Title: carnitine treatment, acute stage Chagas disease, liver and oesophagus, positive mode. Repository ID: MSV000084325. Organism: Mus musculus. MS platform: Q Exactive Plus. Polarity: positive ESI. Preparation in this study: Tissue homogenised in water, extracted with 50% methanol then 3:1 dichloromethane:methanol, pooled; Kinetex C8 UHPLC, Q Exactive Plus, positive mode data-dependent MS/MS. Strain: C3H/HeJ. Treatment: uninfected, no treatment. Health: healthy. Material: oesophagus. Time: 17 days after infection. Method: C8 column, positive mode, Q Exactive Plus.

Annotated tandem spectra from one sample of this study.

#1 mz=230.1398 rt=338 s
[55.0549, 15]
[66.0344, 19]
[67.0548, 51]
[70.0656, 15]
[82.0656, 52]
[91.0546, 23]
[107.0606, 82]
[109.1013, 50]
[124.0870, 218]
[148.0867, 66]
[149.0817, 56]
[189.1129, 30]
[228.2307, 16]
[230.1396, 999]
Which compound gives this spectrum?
Composition C12H16N5+; not identified further. Likely class: Diazines.
Assigned peaks: 55.0549: C4H7+; 66.0344: C4H4N+; 67.0548: C5H7+; 70.0656: C4H8N+; 82.0656: C5H8N+; 91.0546: C7H7+; 107.0606: C6H7N2+; 109.1013: C8H13+; 124.0870: C6H10N3+; 148.0867: C8H10N3+ (C4H6N2 lost); 149.0817: C7H9N4+ (C5H7N lost); 189.1129: C10H13N4+ (C2H3N lost); 230.1396: C12H16N5+ (precursor)

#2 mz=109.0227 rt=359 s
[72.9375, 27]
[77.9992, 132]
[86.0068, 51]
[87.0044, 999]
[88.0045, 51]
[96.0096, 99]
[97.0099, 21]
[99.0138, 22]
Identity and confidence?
Not annotated.

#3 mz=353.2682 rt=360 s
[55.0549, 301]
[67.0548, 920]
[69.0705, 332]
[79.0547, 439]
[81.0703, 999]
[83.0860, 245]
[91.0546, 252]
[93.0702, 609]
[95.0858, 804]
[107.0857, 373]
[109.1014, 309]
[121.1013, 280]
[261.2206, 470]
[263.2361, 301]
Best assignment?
Lipid MG 18:3 (C21H36O4, [M+H]+); chains and positions are not fixed.
Assigned peaks: 55.0549: C4H7+; 67.0548: C5H7+; 69.0705: C5H9+; 79.0547: C6H7+; 81.0703: C6H9+; 83.0860: C6H11+; 91.0546: C7H7+; 93.0702: C7H9+; 95.0858: C7H11+; 107.0857: C8H11+; 109.1014: C8H13+

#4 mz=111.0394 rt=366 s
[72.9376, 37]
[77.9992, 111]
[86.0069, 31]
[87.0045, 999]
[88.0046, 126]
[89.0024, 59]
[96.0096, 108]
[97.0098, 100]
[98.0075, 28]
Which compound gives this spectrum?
Not annotated.

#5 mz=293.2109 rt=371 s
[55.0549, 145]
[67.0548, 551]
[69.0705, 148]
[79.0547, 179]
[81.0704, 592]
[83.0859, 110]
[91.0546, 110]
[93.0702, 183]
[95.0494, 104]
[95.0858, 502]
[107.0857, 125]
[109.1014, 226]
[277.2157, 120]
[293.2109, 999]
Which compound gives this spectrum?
Composition C18H29O3+; not identified further. Likely class: Fatty Acyls.
Assigned peaks: 55.0549: C4H7+; 67.0548: C5H7+; 69.0705: C5H9+; 79.0547: C6H7+; 81.0704: C6H9+; 83.0859: C6H11+; 91.0546: C7H7+; 93.0702: C7H9+; 95.0494: C6H7O+; 95.0858: C7H11+; 107.0857: C8H11+; 109.1014: C8H13+; 293.2109: C18H29O3+ (precursor)

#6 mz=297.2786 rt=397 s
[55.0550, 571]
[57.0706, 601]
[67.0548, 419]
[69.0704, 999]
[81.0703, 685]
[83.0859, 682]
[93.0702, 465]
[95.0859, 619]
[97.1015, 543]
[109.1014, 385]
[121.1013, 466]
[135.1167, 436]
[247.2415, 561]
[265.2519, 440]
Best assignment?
Level 4: C19H36O2 | [M+H]+.
Assigned peaks: 55.0550: C4H7+; 57.0706: C4H9+; 67.0548: C5H7+; 69.0704: C5H9+; 81.0703: C6H9+; 83.0859: C6H11+; 93.0702: C7H9+; 95.0859: C7H11+; 97.1015: C7H13+; 109.1014: C8H13+; 135.1167: C10H15+; 247.2415: C18H31+ (CH6O2 lost)

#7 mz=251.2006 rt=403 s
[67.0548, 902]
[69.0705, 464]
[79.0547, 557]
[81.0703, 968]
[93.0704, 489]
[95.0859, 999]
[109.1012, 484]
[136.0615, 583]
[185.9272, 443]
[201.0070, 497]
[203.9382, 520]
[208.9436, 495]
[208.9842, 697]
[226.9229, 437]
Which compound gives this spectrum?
Composition C16H27O2+; not identified further.
Assigned peaks: 67.0548: C5H7+; 69.0705: C5H9+; 79.0547: C6H7+; 81.0703: C6H9+; 93.0704: C7H9+; 95.0859: C7H11+; 109.1012: C8H13+
Candidates for C16H26O2 [M+H]+, with the chance of each: Sclareolide, CC1(C)CCCC2(C)C1CCC1(C)OC(=O)CC12 (0.26); 3E,8Z,11Z-Tetradecatrienyl acetate, CCC=CCC=CCCCC=CCCOC(C)=O (0.05); something else (0.69)
